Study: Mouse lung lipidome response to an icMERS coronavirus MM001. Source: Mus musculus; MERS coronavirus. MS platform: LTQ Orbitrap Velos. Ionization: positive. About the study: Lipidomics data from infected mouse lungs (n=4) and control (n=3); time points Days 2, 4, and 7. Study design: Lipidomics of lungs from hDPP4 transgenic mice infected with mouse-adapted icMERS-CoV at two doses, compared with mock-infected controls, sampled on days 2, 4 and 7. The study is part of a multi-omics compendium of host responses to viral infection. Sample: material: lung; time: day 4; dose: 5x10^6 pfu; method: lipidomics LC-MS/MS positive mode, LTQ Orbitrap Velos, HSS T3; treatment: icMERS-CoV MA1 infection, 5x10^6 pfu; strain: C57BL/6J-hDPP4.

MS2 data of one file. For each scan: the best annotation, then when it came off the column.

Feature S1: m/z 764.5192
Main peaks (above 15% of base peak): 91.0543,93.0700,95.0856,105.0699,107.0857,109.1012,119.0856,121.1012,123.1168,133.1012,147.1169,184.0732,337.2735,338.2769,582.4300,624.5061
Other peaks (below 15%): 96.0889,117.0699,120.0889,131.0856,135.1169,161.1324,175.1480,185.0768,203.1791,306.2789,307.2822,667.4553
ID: The ion is C43H75NO8P+. Likely class: Glycerophospholipids. RT = 50.55 min.
Fragment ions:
- m/z 91.0543 C7H7+
- m/z 93.0700 C7H9+
- m/z 95.0856 C7H11+
- m/z 105.0699 C8H9+
- m/z 107.0857 C8H11+
- m/z 109.1012 C8H13+
- m/z 117.0699 C9H9+
- m/z 119.0856 C9H11+
- m/z 121.1012 C9H13+
- m/z 123.1168 C9H15+
- m/z 131.0856 C10H11+
- m/z 133.1012 C10H13+
- m/z 135.1169 C10H15+
- m/z 147.1169 C11H15+
- m/z 161.1324 C12H17+
- m/z 175.1480 C13H19+
- m/z 184.0732 C5H15NO4P+
- m/z 203.1791 C15H23+
- m/z 306.2789 C20H36NO+
- m/z 337.2735 C21H37O3+

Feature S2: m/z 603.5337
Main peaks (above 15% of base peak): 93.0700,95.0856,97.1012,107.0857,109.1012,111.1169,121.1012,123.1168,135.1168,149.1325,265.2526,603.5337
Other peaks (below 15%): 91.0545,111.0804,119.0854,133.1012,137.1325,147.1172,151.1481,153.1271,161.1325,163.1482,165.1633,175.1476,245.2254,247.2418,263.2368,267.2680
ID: Ion C39H71O4+, likely [M+H-H2O]+ of C39H72O5; structure open. Likely class: Glycerolipids. RT = 49.62 min.
Fragment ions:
- m/z 91.0545 C7H7+
- m/z 93.0700 C7H9+
- m/z 95.0856 C7H11+
- m/z 97.1012 C7H13+
- m/z 107.0857 C8H11+
- m/z 109.1012 C8H13+
- m/z 111.0804 C7H11O+
- m/z 111.1169 C8H15+
- m/z 119.0854 C9H11+
- m/z 121.1012 C9H13+
- m/z 123.1168 C9H15+
- m/z 133.1012 C10H13+
- m/z 135.1168 C10H15+
- m/z 137.1325 C10H17+
- m/z 147.1172 C11H15+
- m/z 149.1325 C11H17+
- m/z 151.1481 C11H19+
- m/z 153.1271 C10H17O+
- m/z 161.1325 C12H17+
- m/z 163.1482 C12H19+
- m/z 165.1633 C12H21+
- m/z 175.1476 C13H19+
- m/z 245.2254 C18H29+
- m/z 247.2418 C18H31+
- m/z 263.2368 C18H31O+
- m/z 265.2526 C18H33O+
- m/z 267.2680 C18H35O+
- m/z 603.5337 C39H71O4+ precursor

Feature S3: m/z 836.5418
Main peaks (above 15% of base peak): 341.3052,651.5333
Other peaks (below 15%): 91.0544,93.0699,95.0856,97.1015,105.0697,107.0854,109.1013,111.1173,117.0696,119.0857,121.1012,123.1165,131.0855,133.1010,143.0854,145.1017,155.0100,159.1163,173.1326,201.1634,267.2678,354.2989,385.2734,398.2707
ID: Level 3: PS 40:6 | C46H78NO10P | [M+H]+. RT = 49.00 min.
Fragment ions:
- m/z 91.0544 C7H7+
- m/z 93.0699 C7H9+
- m/z 95.0856 C7H11+
- m/z 97.1015 C7H13+
- m/z 105.0697 C8H9+
- m/z 109.1013 C8H13+
- m/z 111.1173 C8H15+
- m/z 117.0696 C9H9+
- m/z 119.0857 C9H11+
- m/z 123.1165 C9H15+
- m/z 131.0855 C10H11+
- m/z 143.0854 C11H11+
- m/z 145.1017 C11H13+
- m/z 159.1163 C12H15+
- m/z 267.2678 C18H35O+
- m/z 341.3052 C21H41O3+
- m/z 354.2989 C21H40NO3+

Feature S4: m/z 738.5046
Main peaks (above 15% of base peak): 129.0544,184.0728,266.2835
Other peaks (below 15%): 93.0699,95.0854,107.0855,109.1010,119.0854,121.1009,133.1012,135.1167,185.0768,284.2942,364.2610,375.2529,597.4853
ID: The ion is C41H73NO8P+. Likely class: Glycerophospholipids. RT = 47.78 min.
Fragment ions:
- m/z 93.0699 C7H9+
- m/z 95.0854 C7H11+
- m/z 107.0855 C8H11+
- m/z 109.1010 C8H13+
- m/z 121.1009 C9H13+
- m/z 129.0544 C6H9O3+
- m/z 184.0728 C5H15NO4P+
- m/z 266.2835 C18H36N+
- m/z 284.2942 C18H38NO+
- m/z 375.2529 C23H35O4+

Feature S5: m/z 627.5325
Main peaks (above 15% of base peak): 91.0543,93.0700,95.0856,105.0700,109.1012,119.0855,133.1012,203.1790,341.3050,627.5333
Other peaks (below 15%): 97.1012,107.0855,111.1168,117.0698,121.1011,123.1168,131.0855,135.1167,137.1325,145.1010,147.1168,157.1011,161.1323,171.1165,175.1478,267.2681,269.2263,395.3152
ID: Ion C41H71O4+, likely [M+H-H2O]+ of C41H72O5; structure open. Likely class: Glycerolipids. RT = 48.93 min.
Fragment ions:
- m/z 91.0543 C7H7+
- m/z 93.0700 C7H9+
- m/z 95.0856 C7H11+
- m/z 97.1012 C7H13+
- m/z 105.0700 C8H9+
- m/z 107.0855 C8H11+
- m/z 109.1012 C8H13+
- m/z 111.1168 C8H15+
- m/z 117.0698 C9H9+
- m/z 119.0855 C9H11+
- m/z 121.1011 C9H13+
- m/z 123.1168 C9H15+
- m/z 131.0855 C10H11+
- m/z 133.1012 C10H13+
- m/z 135.1167 C10H15+
- m/z 137.1325 C10H17+
- m/z 145.1010 C11H13+
- m/z 147.1168 C11H15+
- m/z 157.1011 C12H13+
- m/z 161.1323 C12H17+
- m/z 171.1165 C13H15+
- m/z 175.1478 C13H19+
- m/z 203.1790 C15H23+
- m/z 267.2681 C18H35O+
- m/z 269.2263 C20H29+
- m/z 341.3050 C21H41O3+
- m/z 395.3152 C24H43O4+
- m/z 627.5333 C41H71O4+ precursor

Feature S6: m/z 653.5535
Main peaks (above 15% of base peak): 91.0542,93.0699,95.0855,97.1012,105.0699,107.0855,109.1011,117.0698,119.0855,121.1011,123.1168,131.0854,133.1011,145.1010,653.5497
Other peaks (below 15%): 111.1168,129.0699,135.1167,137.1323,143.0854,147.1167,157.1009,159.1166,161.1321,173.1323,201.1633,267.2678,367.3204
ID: The ion is C43H73O4+. Likely class: Glycerolipids. RT = 49.50 min.
Fragment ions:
- m/z 91.0542 C7H7+
- m/z 93.0699 C7H9+
- m/z 95.0855 C7H11+
- m/z 97.1012 C7H13+
- m/z 105.0699 C8H9+
- m/z 107.0855 C8H11+
- m/z 109.1011 C8H13+
- m/z 111.1168 C8H15+
- m/z 117.0698 C9H9+
- m/z 119.0855 C9H11+
- m/z 121.1011 C9H13+
- m/z 123.1168 C9H15+
- m/z 129.0699 C10H9+
- m/z 131.0854 C10H11+
- m/z 133.1011 C10H13+
- m/z 135.1167 C10H15+
- m/z 137.1323 C10H17+
- m/z 143.0854 C11H11+
- m/z 145.1010 C11H13+
- m/z 147.1167 C11H15+
- m/z 157.1009 C12H13+
- m/z 159.1166 C12H15+
- m/z 161.1321 C12H17+
- m/z 173.1323 C13H17+
- m/z 201.1633 C15H21+
- m/z 267.2678 C18H35O+
- m/z 367.3204 C23H43O3+
- m/z 653.5497 C43H73O4+ precursor

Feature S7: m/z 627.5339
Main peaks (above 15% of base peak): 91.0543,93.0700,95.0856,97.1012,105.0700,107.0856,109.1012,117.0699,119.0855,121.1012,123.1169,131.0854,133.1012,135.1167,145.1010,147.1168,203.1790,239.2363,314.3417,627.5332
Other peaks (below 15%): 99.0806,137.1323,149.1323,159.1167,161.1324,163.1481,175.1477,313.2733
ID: Ion C41H71O4+, likely [M+H-H2O]+ of C41H72O5; structure open. Likely class: Glycerolipids. RT = 47.62 min.
Fragment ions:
- m/z 91.0543 C7H7+
- m/z 93.0700 C7H9+
- m/z 95.0856 C7H11+
- m/z 97.1012 C7H13+
- m/z 99.0806 C6H11O+
- m/z 105.0700 C8H9+
- m/z 107.0856 C8H11+
- m/z 109.1012 C8H13+
- m/z 117.0699 C9H9+
- m/z 119.0855 C9H11+
- m/z 121.1012 C9H13+
- m/z 123.1169 C9H15+
- m/z 131.0854 C10H11+
- m/z 133.1012 C10H13+
- m/z 135.1167 C10H15+
- m/z 137.1323 C10H17+
- m/z 145.1010 C11H13+
- m/z 147.1168 C11H15+
- m/z 149.1323 C11H17+
- m/z 159.1167 C12H15+
- m/z 161.1324 C12H17+
- m/z 163.1481 C12H19+
- m/z 175.1477 C13H19+
- m/z 203.1790 C15H23+
- m/z 239.2363 C16H31O+
- m/z 313.2733 C19H37O3+
- m/z 627.5332 C41H71O4+ precursor

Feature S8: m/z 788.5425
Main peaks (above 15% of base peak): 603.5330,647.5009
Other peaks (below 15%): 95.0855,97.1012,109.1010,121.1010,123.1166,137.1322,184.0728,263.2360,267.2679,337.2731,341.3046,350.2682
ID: phosphatidylserine; PS 36:2; C42H78NO10P; [M+H]+. Only the total of carbons and double bonds is known. RT = 49.97 min.
Fragment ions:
- m/z 95.0855 C7H11+
- m/z 109.1010 C8H13+
- m/z 123.1166 C9H15+
- m/z 263.2360 C18H31O+
- m/z 337.2731 C21H37O3+
- m/z 341.3046 C21H41O3+
- m/z 350.2682 C21H36NO3+
- m/z 603.5330 C39H71O4+
- m/z 647.5009 C36H72O7P+

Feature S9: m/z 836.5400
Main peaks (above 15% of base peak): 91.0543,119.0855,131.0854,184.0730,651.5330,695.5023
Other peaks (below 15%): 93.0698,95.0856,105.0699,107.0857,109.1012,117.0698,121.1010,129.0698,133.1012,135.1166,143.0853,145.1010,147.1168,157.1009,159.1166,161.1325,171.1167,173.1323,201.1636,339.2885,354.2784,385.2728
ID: Ion C46H79NO10P+, likely [M+H]+ of C46H78NO10P; structure open. Likely class: Glycerophospholipids. RT = 48.03 min.
Fragment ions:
- m/z 91.0543 C7H7+
- m/z 93.0698 C7H9+
- m/z 95.0856 C7H11+
- m/z 105.0699 C8H9+
- m/z 107.0857 C8H11+
- m/z 109.1012 C8H13+
- m/z 117.0698 C9H9+
- m/z 119.0855 C9H11+
- m/z 121.1010 C9H13+
- m/z 129.0698 C10H9+
- m/z 131.0854 C10H11+
- m/z 133.1012 C10H13+
- m/z 135.1166 C10H15+
- m/z 143.0853 C11H11+
- m/z 145.1010 C11H13+
- m/z 147.1168 C11H15+
- m/z 157.1009 C12H13+
- m/z 159.1166 C12H15+
- m/z 161.1325 C12H17+
- m/z 171.1167 C13H15+
- m/z 173.1323 C13H17+
- m/z 184.0730 C5H15NO4P+
- m/z 201.1636 C15H21+
- m/z 339.2885 C21H39O3+
- m/z 695.5023 C40H72O7P+

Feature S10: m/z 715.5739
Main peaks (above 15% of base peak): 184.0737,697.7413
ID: Lipid: SM 35:2;O2 (C40H79N2O6P, [M+H]+). RT = 48.80 min.
Fragment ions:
- m/z 184.0737 C5H15NO4P+

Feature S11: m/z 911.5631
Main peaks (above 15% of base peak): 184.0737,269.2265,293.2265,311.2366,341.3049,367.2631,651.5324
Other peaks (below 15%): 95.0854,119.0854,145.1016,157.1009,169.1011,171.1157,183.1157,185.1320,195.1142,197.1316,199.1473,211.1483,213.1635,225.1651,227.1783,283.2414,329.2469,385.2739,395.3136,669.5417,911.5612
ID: Ion C49H84O13P+, likely [M+H]+ of C49H83O13P; structure open. Likely class: Glycerophospholipids. RT = 48.31 min.
Fragment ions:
- m/z 95.0854 C7H11+
- m/z 119.0854 C9H11+
- m/z 145.1016 C11H13+
- m/z 157.1009 C12H13+
- m/z 169.1011 C13H13+
- m/z 171.1157 C13H15+
- m/z 184.0737 C9H12O4+•
- m/z 185.1320 C14H17+
- m/z 195.1142 C8H20O3P+
- m/z 197.1316 C15H17+
- m/z 199.1473 C15H19+
- m/z 211.1483 C16H19+
- m/z 213.1635 C16H21+
- m/z 225.1651 C17H21+
- m/z 227.1783 C17H23+
- m/z 269.2265 C20H29+
- m/z 283.2414 C21H31+
- m/z 293.2265 C22H29+
- m/z 329.2469 C22H33O2+
- m/z 341.3049 C21H41O3+
- m/z 395.3136 C24H43O4+
- m/z 911.5612 C49H84O13P+ precursor

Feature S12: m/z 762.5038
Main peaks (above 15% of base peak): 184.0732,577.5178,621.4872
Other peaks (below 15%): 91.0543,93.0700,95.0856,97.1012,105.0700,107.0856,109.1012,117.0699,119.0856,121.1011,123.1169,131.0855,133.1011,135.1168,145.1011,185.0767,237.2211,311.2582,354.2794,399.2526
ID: The ion is C43H73NO8P+. Likely class: Glycerophospholipids. RT = 48.45 min.
Fragment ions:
- m/z 91.0543 C7H7+
- m/z 93.0700 C7H9+
- m/z 95.0856 C7H11+
- m/z 105.0700 C8H9+
- m/z 107.0856 C8H11+
- m/z 109.1012 C8H13+
- m/z 117.0699 C9H9+
- m/z 119.0856 C9H11+
- m/z 121.1011 C9H13+
- m/z 131.0855 C10H11+
- m/z 135.1168 C10H15+
- m/z 184.0732 C5H15NO4P+
- m/z 237.2211 C16H29O+
- m/z 311.2582 C19H35O3+
- m/z 354.2794 C24H36NO+
- m/z 577.5178 C37H69O4+
- m/z 621.4872 C41H65O4+

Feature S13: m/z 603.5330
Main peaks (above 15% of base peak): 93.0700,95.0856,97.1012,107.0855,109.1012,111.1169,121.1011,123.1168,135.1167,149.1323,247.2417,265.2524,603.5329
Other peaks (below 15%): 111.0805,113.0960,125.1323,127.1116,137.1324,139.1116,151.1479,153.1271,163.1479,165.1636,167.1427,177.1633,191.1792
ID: Ion C39H71O4+, likely [M+H-H2O]+ of C39H72O5; structure open. Likely class: Glycerolipids. RT = 48.60 min.
Fragment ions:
- m/z 93.0700 C7H9+
- m/z 95.0856 C7H11+
- m/z 97.1012 C7H13+
- m/z 107.0855 C8H11+
- m/z 109.1012 C8H13+
- m/z 111.0805 C7H11O+
- m/z 111.1169 C8H15+
- m/z 121.1011 C9H13+
- m/z 123.1168 C9H15+
- m/z 125.1323 C9H17+
- m/z 135.1167 C10H15+
- m/z 137.1324 C10H17+
- m/z 139.1116 C9H15O+
- m/z 149.1323 C11H17+
- m/z 151.1479 C11H19+
- m/z 153.1271 C10H17O+
- m/z 163.1479 C12H19+
- m/z 165.1636 C12H21+
- m/z 177.1633 C13H21+
- m/z 191.1792 C14H23+
- m/z 247.2417 C18H31+
- m/z 265.2524 C18H33O+
- m/z 603.5329 C39H71O4+ precursor

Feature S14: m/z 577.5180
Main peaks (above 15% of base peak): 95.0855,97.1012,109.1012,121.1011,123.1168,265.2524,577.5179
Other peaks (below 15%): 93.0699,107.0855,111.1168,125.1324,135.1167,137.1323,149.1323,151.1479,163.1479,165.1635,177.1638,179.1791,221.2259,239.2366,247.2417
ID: The ion is C37H69O4+. Likely class: Glycerolipids. RT = 48.61 min.
Fragment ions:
- m/z 93.0699 C7H9+
- m/z 95.0855 C7H11+
- m/z 97.1012 C7H13+
- m/z 107.0855 C8H11+
- m/z 109.1012 C8H13+
- m/z 111.1168 C8H15+
- m/z 121.1011 C9H13+
- m/z 123.1168 C9H15+
- m/z 125.1324 C9H17+
- m/z 135.1167 C10H15+
- m/z 137.1323 C10H17+
- m/z 149.1323 C11H17+
- m/z 151.1479 C11H19+
- m/z 163.1479 C12H19+
- m/z 165.1635 C12H21+
- m/z 221.2259 C16H29+
- m/z 239.2366 C16H31O+
- m/z 247.2417 C18H31+
- m/z 265.2524 C18H33O+
- m/z 577.5179 C37H69O4+ precursor
